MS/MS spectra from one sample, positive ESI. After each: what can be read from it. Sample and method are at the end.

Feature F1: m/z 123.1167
{"peakList": [[79.0544, 115, "C6H7+ (loss of C3H8)"], [81.0700, 999, "C6H9+ (loss of C3H6)"], [93.0699, 37], [95.0491, 52], [95.0855, 242, "C7H11+ (loss of C2H4)"], [105.0697, 29], [123.1167, 429, "precursor"]]}
Which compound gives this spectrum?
The ion is C9H15+. Elutes at 3.6 min.

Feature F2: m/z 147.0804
{"peakList": [[91.0541, 196, "C7H7+ (loss of C3H4O)"], [105.0698, 83, "C8H9+ (loss of C2H2O)"], [107.0490, 23], [117.0697, 74, "C9H9+ (loss of CH2O)"], [119.0854, 941, "C9H11+ (loss of CO)"], [123.9643, 166], [129.0696, 131, "C10H9+ (loss of H2O)"], [132.0570, 23], [147.0803, 999, "precursor"]]}
Annotation?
The ion is C10H11O+. Elutes at 1.5 min.

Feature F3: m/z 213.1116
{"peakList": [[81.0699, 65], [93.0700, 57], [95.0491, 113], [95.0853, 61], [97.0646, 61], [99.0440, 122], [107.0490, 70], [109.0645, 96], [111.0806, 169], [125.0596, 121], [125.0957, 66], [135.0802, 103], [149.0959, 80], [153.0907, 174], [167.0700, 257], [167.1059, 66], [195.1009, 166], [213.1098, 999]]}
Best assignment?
Unknown. Elutes at 1.5 min.

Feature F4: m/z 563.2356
{"peakList": [[167.0700, 72, "C9H11O3+"], [181.0495, 60, "C9H9O4+"], [227.0588, 151], [245.0695, 579, "C10H12FNO5+•"], [263.0802, 283, "C16H11N2O2+"], [301.0956, 999, "C19H13N2O2+"], [319.1067, 519, "C19H15N2O3+"], [538.9749, 55], [563.2393, 177, "precursor"]]}
Which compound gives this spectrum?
C32H33F2N2O5+ fits the precursor and fragments; [M+H]+ of C32H32F2N2O5. Structure not assigned. Elutes at 3.0 min.

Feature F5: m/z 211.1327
{"peakList": [[81.0700, 200, "C6H9+"], [93.0698, 132, "C7H9+"], [95.0854, 529, "C7H11+"], [97.0647, 234, "C6H9O+"], [99.0439, 119, "C5H7O2+"], [99.0804, 117, "C6H11O+"], [105.0698, 119, "C8H9+"], [121.0647, 252, "C8H9O+ (loss of C4H10O2)"], [123.0803, 176], [125.0596, 999, "C7H9O2+ (loss of C5H10O)"], [133.1010, 124, "C10H13+ (loss of C2H6O3)"], [147.1166, 170, "C11H15+ (loss of CH2O2 + H2O)"], [165.1273, 391, "C11H17O+ (loss of CH2O2)"], [167.0701, 133], [175.1116, 187, "C12H15O+ (loss of 2 H2O)"], [183.1377, 132], [193.1222, 486, "C12H17O2+ (loss of H2O)"], [211.1320, 242, "precursor"]]}
What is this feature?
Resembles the [M+H-H2O]+ spectrum of 5-(6-Methyl-6-hydroxyheptyl)furan-2(5H)-one (CC(C)(O)CCCCCC1C=CC(=O)O1, m/z 195.1380); the precursor differs by +O. (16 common, 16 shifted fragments) That gives C12H19O3+. Treat the relationship as a lead only. Elutes at 2.8 min.

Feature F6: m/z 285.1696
{"peakList": [[81.0335, 849, "C5H5O+"], [81.0700, 369, "C6H9+"], [83.0855, 538, "C6H11+"], [85.0285, 479, "C4H5O2+"], [91.0542, 287, "C7H7+"], [93.0699, 259, "C7H9+"], [95.0490, 472, "C6H7O+"], [95.0855, 247, "C7H11+"], [105.0698, 260, "C8H9+"], [107.0856, 244, "C8H11+"], [119.0853, 381, "C9H11+"], [147.1165, 386, "C11H15+"], [157.1012, 329, "C12H13+"], [175.1117, 389, "C12H15O+"], [193.1220, 999, "C12H17O2+ (loss of C3H8O3)"], [211.1324, 622, "C12H19O3+ (loss of C3H6O2)"], [253.0854, 403], [285.1685, 587, "precursor"]]}
Which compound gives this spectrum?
Likely formula C15H24O5 ([M+H]+, ion C15H25O5+). Elutes at 4.2 min.
Structure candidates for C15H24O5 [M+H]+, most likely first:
O=C(CCCCCCCc1ccco1)OCC(O)CO (in silico) (11%)
CCC=CCC1C(=O)CCC1CC(=O)OCC(O)CO (10%)
not listed (79%)

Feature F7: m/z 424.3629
{"peakList": [[83.0856, 63, "C6H11+"], [85.1012, 999, "C6H13+"], [89.0596, 378], [97.1010, 55, "C7H13+"], [99.1167, 108, "C7H15+"], [101.0959, 31], [103.0752, 54, "C5H11O2+"], [111.1167, 36], [117.0909, 116, "C6H13O2+"], [133.0858, 232], [141.1636, 113, "C10H21+"], [151.0963, 203, "C6H15O4+"], [191.1277, 54, "C9H19O4+"], [199.2053, 25], [209.1381, 73, "C9H21O5+"], [257.2477, 21], [267.1797, 59, "C12H27O6+"], [407.3361, 60, "C22H47O6+ (loss of NH3)"]]}
What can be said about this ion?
Likely formula C22H46O6 ([M+NH4]+, ion C22H50NO6+). Class: Organooxygen compounds. Elutes at 6.6 min.
Structure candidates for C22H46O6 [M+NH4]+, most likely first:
CCCCCCCCCCOCC(C)OCC(C)OCCOCCOCCO (in silico) (17%)
not listed (83%)

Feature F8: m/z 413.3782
{"peakList": [[81.0699, 187, "C6H9+"], [95.0856, 213, "C7H11+"], [105.0699, 177, "C8H9+"], [107.0856, 140, "C8H11+"], [109.1011, 254, "C8H13+"], [119.0856, 143, "C9H11+"], [121.1011, 121, "C9H13+"], [133.1011, 249, "C10H13+"], [135.1167, 134, "C10H15+"], [145.1012, 196, "C11H13+"], [159.1170, 455, "C12H15+"], [161.1323, 145, "C12H17+"], [173.1321, 189, "C13H17+"], [187.1471, 136, "C14H19+"], [213.1638, 159, "C16H21+"], [255.2102, 188, "C19H27+"], [395.3672, 865, "C29H47+ (loss of H2O)"], [413.3786, 999, "precursor"]]}
Identity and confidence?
The ion is C29H49O+. Class: Steroids and steroid derivatives. Elutes at 7.8 min.

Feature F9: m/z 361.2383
{"peakList": [[81.0699, 268, "C6H9+"], [93.0699, 271, "C7H9+"], [95.0855, 269, "C7H11+"], [107.0854, 422, "C8H11+"], [109.0647, 369, "C7H9O+"], [109.1012, 275, "C8H13+"], [119.0854, 237, "C9H11+"], [121.1010, 279, "C9H13+"], [125.0596, 434, "C7H9O2+"], [125.0961, 216], [133.1007, 239, "C10H13+"], [135.1166, 214, "C10H15+"], [145.1012, 280, "C11H13+"], [149.0961, 305, "C10H13O+"], [167.0698, 223, "C9H11O3+"], [191.1063, 208, "C12H15O2+"], [209.1169, 999, "C12H17O3+"], [361.2375, 707, "precursor"]]}
What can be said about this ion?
The ion is C22H33O4+. Elutes at 4.4 min.

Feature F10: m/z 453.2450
{"peakList": [[79.0542, 96, "C6H7+"], [81.0699, 120, "C6H9+"], [83.0856, 101, "C6H11+"], [93.0698, 151, "C7H9+"], [95.0854, 189, "C7H11+"], [97.1011, 235, "C7H13+"], [107.0854, 225, "C8H11+"], [119.0853, 90, "C9H11+"], [125.0960, 295], [135.1166, 302, "C10H15+"], [145.1010, 164, "C11H13+"], [163.1115, 474, "C11H15O+"], [189.1118, 147, "C9H17O4+"], [209.1151, 165, "C10H18NaO3+"], [227.1274, 723, "C12H19O4+"], [265.1412, 88, "C13H22NaO4+"], [435.3254, 105], [453.2457, 999, "precursor"]]}
What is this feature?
The ion is C22H38NaO8+. This ion alone may not settle the call. Elutes at 4.7 min.

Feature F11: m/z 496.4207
{"peakList": [[83.0855, 77, "C6H11+"], [85.1012, 999, "C6H13+"], [89.0596, 342], [97.1009, 50, "C7H13+"], [99.1168, 102, "C7H15+"], [101.0960, 46, "C6H13O+"], [103.0752, 29], [111.1167, 37], [117.0909, 276, "C6H13O2+"], [133.0856, 47], [139.1480, 31], [141.1633, 138, "C10H21+"], [147.1013, 52, "C7H15O3+"], [199.2053, 37], [205.1433, 36], [257.2468, 41, "C16H33O2+"], [283.1749, 42, "C12H27O7+"], [479.3936, 53, "C26H55O7+ (loss of NH3)"]]}
Annotation?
Likely formula C26H54O7 ([M+NH4]+, ion C26H58NO7+). Class: Organooxygen compounds. Elutes at 7.2 min.
Structure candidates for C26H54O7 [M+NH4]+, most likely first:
CCCCCCCCCCOCC(C)OCC(C)OCC(C)OCC(C)OCCOCCO (in silico) (21%)
not listed (79%)

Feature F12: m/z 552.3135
{"peakList": [[81.9508, 21], [86.0964, 871, "C5H12N+"], [110.0713, 484, "C5H8N3+"], [114.0549, 48, "C5H8NO2+"], [143.1177, 137, "C7H15N2O+"], [156.0768, 999, "C6H10N3O2+"], [171.0767, 48, "C7H11N2O3+"], [251.1505, 93, "C12H19N4O2+"], [256.1655, 215, "C12H22N3O3+"], [269.1602, 194], [284.1595, 204, "C13H22N3O4+"], [531.2524, 22], [552.3129, 226, "precursor"]]}
What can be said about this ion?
The ion is C25H42N7O7+. Elutes at 2.8 min.

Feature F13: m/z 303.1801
{"peakList": [[81.0700, 55, "C6H9+"], [83.0855, 39], [91.0542, 149, "C7H7+"], [93.0699, 72, "C7H9+"], [95.0854, 175, "C7H11+"], [109.0646, 38], [109.1011, 999, "C8H13+"], [111.0800, 43, "C7H11O+"], [119.0855, 473, "C9H11+"], [123.0801, 37], [137.0596, 46, "C8H9O2+"], [137.0960, 369, "C9H13O+"], [147.0802, 111, "C10H11O+"], [155.1065, 298, "C9H15O2+"], [165.0908, 114, "C10H13O2+"], [173.1171, 870, "C9H17O3+"], [183.1014, 86, "C10H15O3+"], [303.1810, 286, "precursor"]]}
Best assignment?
Likely formula C15H26O6 ([M+H]+, ion C15H27O6+). Elutes at 3.5 min.

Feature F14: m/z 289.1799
{"peakList": [[79.0542, 145, "C6H7+"], [81.0698, 109, "C6H9+"], [93.0697, 159, "C7H9+"], [105.0695, 142, "C8H9+"], [107.0853, 216, "C8H11+"], [109.1011, 140, "C8H13+"], [119.0854, 127, "C9H11+"], [123.0801, 128], [125.0961, 121], [133.1011, 102, "C10H13+"], [135.0801, 135], [149.0962, 96, "C10H13O+"], [163.0751, 999, "C10H11O2+"], [191.1071, 148], [205.1221, 185, "C13H17O2+ (loss of C5H8O)"], [243.1743, 130], [271.1685, 133, "C18H23O2+ (loss of H2O)"], [289.1794, 560, "precursor"]]}
What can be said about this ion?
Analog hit: FA 18:4+1O | CCC=CCC1C(=O)C=CC1CCCCCCCC(=O)O | [M+H-H2O]+ | delta +13.9793 | +O -H2. 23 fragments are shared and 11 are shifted. Ion formula C18H25O3+. The link is tentative. Elutes at 4.7 min.

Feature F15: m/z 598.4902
{"peakList": [[81.0700, 41, "C6H9+"], [83.0855, 108, "C6H11+"], [85.1012, 999, "C6H13+"], [87.0442, 48, "C4H7O2+"], [89.0597, 288], [97.1008, 63, "C7H13+"], [99.1170, 113, "C7H15+"], [101.0956, 65, "C6H13O+"], [103.0754, 40, "C5H11O2+"], [111.1164, 48, "C8H15+"], [117.0908, 319, "C6H13O2+"], [133.0855, 145], [141.1637, 128, "C10H21+"], [151.0966, 41, "C6H15O4+"], [191.1271, 64, "C9H19O4+"], [199.2063, 50, "C13H27O+"], [257.2463, 51, "C16H33O2+"], [598.4862, 46, "precursor"]]}
Which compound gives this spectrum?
Likely formula C31H64O9 ([M+NH4]+, ion C31H68NO9+). Class: Organooxygen compounds. Elutes at 7.4 min.
Structure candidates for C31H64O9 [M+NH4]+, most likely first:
CCCCCCCCCCOCC(C)OCC(C)OCC(C)OCC(C)OCC(C)OCCOCCOCCO (in silico) (22%)
not listed (78%)

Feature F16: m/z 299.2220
{"peakList": [[81.0699, 341, "C6H9+"], [83.0856, 250, "C6H11+"], [93.0698, 132, "C7H9+"], [95.0854, 421, "C7H11+"], [97.1011, 233, "C7H13+"], [99.0803, 999, "C6H11O+"], [107.0855, 110, "C8H11+"], [109.1011, 408, "C8H13+"], [111.0805, 86, "C7H11O+"], [119.0854, 171, "C9H11+"], [123.1167, 230, "C9H15+"], [133.1009, 156, "C10H13+"], [179.1789, 132, "C13H23+"], [189.1634, 284, "C14H21+"], [207.1738, 114, "C14H23O+ (loss of C3H8O3)"], [225.1845, 99, "C14H25O2+ (loss of C3H6O2)"], [243.1950, 316, "C14H27O3+ (loss of C3H4O)"], [299.2224, 569, "precursor"]]}
What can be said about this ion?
Tentative composition C17H31O4+. This ion alone may not settle the call. Elutes at 4.9 min.

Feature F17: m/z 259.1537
{"peakList": [[79.0543, 95, "C6H7+"], [81.0699, 91, "C6H9+"], [93.0698, 143, "C7H9+"], [95.0855, 106, "C7H11+"], [97.0648, 218, "C6H9O+"], [107.0854, 98, "C8H11+"], [111.0805, 314, "C7H11O+"], [121.1009, 195, "C9H13+"], [131.0852, 86, "C10H11+"], [139.0752, 184, "C8H11O2+"], [149.0962, 84, "C10H13O+"], [159.1171, 162, "C12H15+"], [163.1115, 115, "C11H15O+ (loss of C2H8O4)"], [177.1270, 201, "C12H17O+ (loss of CH6O4)"], [187.1114, 104, "C13H15O+ (loss of H8O4)"], [205.1221, 275, "C13H17O2+ (loss of 3 H2O)"], [223.1329, 254, "C13H19O3+ (loss of 2 H2O)"], [259.1516, 999, "precursor"]]}
Which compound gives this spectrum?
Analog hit: Dodecanedioic acid | O=C(O)CCCCCCCCCCC(=O)O | [M+H]+ | delta +27.9949 | +CO. 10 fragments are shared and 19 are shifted. Likely C13H22O5, observed as [M+H]+. The scaffold is a hypothesis. Elutes at 2.5 min.

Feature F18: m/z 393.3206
{"peakList": [[81.0699, 27], [83.0857, 42, "C6H11+"], [85.1012, 999, "C6H13+"], [89.0596, 936], [95.0855, 23], [97.1011, 33], [99.1168, 71, "C7H15+"], [103.0752, 26], [107.0702, 48, "C4H11O3+"], [111.1167, 30], [133.0858, 386], [141.1632, 34], [151.0966, 48, "C6H15O4+"], [157.1011, 21], [177.1118, 102], [195.1225, 309, "C8H19O5+"], [253.1627, 55]]}
Best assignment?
Likely formula C21H44O6 ([M+H]+, ion C21H45O6+). Class: Organooxygen compounds. Elutes at 6.2 min.
Structure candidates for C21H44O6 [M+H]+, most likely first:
2-[2-[2-[2-(2-undecoxyethoxy)ethoxy]ethoxy]ethoxy]ethanol, CCCCCCCCCCCOCCOCCOCCOCCOCCO (51%)
CCCCCCCCC(C)COCCOCCOCCOCCOCCO (4%)
CCCCCCCC(C)CCOCCOCCOCCOCCOCCO (3%)
CCCCCCC(C)CCCOCCOCCOCCOCCOCCO (3%)
not listed (39%)

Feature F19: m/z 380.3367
{"peakList": [[83.0855, 65, "C6H11+"], [85.1012, 999, "C6H13+"], [89.0596, 283], [97.1012, 33], [99.1167, 96, "C7H15+"], [101.0961, 28], [107.0701, 114, "C4H11O3+"], [111.1164, 38], [117.0909, 126, "C6H13O2+"], [141.1636, 89, "C10H21+"], [147.1012, 46, "C7H15O3+"], [165.1121, 56, "C7H17O4+"], [199.2054, 35], [223.1539, 131, "C10H23O5+"], [363.3117, 106, "C20H43O5+ (loss of NH3)"]]}
Identity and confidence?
Likely formula C20H42O5 ([M+NH4]+, ion C20H46NO5+). Class: Organooxygen compounds. Elutes at 6.6 min.

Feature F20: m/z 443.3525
{"peakList": [[81.0698, 366, "C6H9+"], [85.1013, 282, "C6H13+"], [95.0856, 275, "C7H11+"], [97.1012, 305, "C7H13+"], [107.0853, 421, "C8H11+"], [133.1011, 241, "C10H13+"], [145.1007, 408, "C11H13+"], [157.1012, 313, "C12H13+"], [183.1166, 257, "C14H15+"], [185.1324, 314, "C14H17+"], [199.1477, 362, "C15H19+"], [239.1794, 462, "C18H23+"], [285.1855, 295, "C19H25O2+"], [379.3367, 363, "C28H43+ (loss of CH2O2 + H2O)"], [397.3476, 339, "C28H45O+ (loss of CH2O2)"], [407.3320, 270, "C29H43O+ (loss of 2 H2O)"], [425.3412, 999, "C29H45O2+ (loss of H2O)"], [443.3523, 636, "precursor"]]}
What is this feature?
Tentative composition C29H47O3+. Class: Steroids and steroid derivatives. Elutes at 7.2 min.

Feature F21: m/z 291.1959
{"peakList": [[85.0650, 205], [93.0698, 215, "C7H9+"], [95.0490, 151, "C6H7O+"], [95.0854, 232, "C7H11+"], [107.0855, 170, "C8H11+"], [109.1012, 195, "C8H13+"], [123.0802, 132], [133.1011, 131, "C10H13+"], [137.0957, 150, "C9H13O+"], [145.1010, 130, "C11H13+"], [147.1168, 140, "C11H15+"], [163.1115, 162, "C11H15O+"], [165.0912, 141, "C10H13O2+"], [171.1167, 132, "C13H15+"], [207.1374, 146, "C13H19O2+ (loss of C5H8O)"], [245.1900, 264], [273.1844, 259, "C18H25O2+ (loss of H2O)"], [291.1950, 999, "precursor"]]}
Which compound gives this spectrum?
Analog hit: FA 18:4+1O | CCC=CCC1C(=O)C=CC1CCCCCCCC(=O)O | [M+H-H2O]+ | delta +15.9949 | +O. (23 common, 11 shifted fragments) Ion formula C18H27O3+. The link is tentative. Elutes at 5.3 min.

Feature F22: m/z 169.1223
{"peakList": [[81.0700, 848, "C6H9+ (loss of C4H8O2)"], [93.0699, 410, "C7H9+ (loss of C3H8O2)"], [95.0491, 207, "C6H7O+ (loss of C4H10O)"], [95.0854, 810, "C7H11+ (loss of C3H6O2)"], [97.0648, 241, "C6H9O+ (loss of C4H8O)"], [99.0076, 247], [99.0440, 212, "C5H7O2+ (loss of C5H10)"], [105.0699, 228, "C8H9+ (loss of C2H8O2)"], [109.0647, 208, "C7H9O+ (loss of C3H8O)"], [109.1012, 221, "C8H13+ (loss of C2H4O2)"], [111.0803, 398, "C7H11O+ (loss of C3H6O)"], [123.0803, 999], [123.1167, 880, "C9H15+ (loss of CH2O2)"], [125.0597, 370, "C7H9O2+ (loss of C3H8)"], [133.1012, 254, "C10H13+ (loss of 2 H2O)"], [141.0545, 438], [151.0753, 320], [169.1222, 593, "precursor"]]}
Annotation?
Likely formula C10H16O2 ([M+H]+, ion C10H17O2+). Elutes at 3.6 min.

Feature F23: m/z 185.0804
{"peakList": [[79.0544, 271, "C6H7+"], [81.0335, 156, "C5H5O+"], [85.0284, 659, "C4H5O2+"], [93.0699, 398, "C7H9+ (loss of C2H4O4)"], [95.0492, 223, "C6H7O+ (loss of C3H6O3)"], [97.0649, 291, "C6H9O+ (loss of C3H4O3)"], [107.0489, 383, "C7H7O+ (loss of C2H6O3)"], [109.0649, 144, "C7H9O+ (loss of C2H4O3)"], [111.0803, 277, "C7H11O+ (loss of C2H2O3)"], [121.0647, 999, "C8H9O+ (loss of CH2O2 + H2O)"], [125.0597, 679, "C7H9O2+ (loss of C2H4O2)"], [139.0753, 399, "C8H11O2+ (loss of CH2O2)"], [149.0593, 436, "C9H9O2+ (loss of 2 H2O)"], [153.0547, 393, "C8H9O3+ (loss of CH4O)"], [154.0622, 138, "C8H10O3+•"], [157.0603, 176], [167.0698, 458, "C9H11O3+ (loss of H2O)"], [185.0796, 689, "precursor"]]}
Identity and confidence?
The ion is C9H13O4+. Elutes at 0.6 min.

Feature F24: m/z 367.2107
{"peakList": [[81.0701, 102, "C6H9+"], [93.0698, 138, "C7H9+"], [95.0856, 119, "C7H11+"], [97.0647, 102, "C6H9O+"], [99.0440, 220, "C5H7O2+"], [107.0854, 159, "C8H11+"], [109.0646, 112, "C7H9O+"], [111.0802, 104, "C7H11O+"], [119.0856, 115, "C9H11+"], [123.0804, 162], [125.0596, 119, "C7H9O2+"], [125.0959, 135], [149.0959, 137, "C10H13O+"], [165.0910, 134, "C10H13O2+"], [205.1218, 106, "C13H17O2+"], [275.2003, 117, "C18H27O2+ (loss of C2H4O4)"], [349.2003, 162, "C20H29O5+ (loss of H2O)"], [367.2095, 999, "precursor"]]}
What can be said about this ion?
The ion is C20H31O6+. Elutes at 3.8 min.

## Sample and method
Species named by the depositors: Homo sapiens
Mass spectrometer: Q Exactive
Preparation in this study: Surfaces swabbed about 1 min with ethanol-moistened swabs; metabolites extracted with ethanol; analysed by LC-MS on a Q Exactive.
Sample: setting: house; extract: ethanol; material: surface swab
Data set: Homechem LCMS data
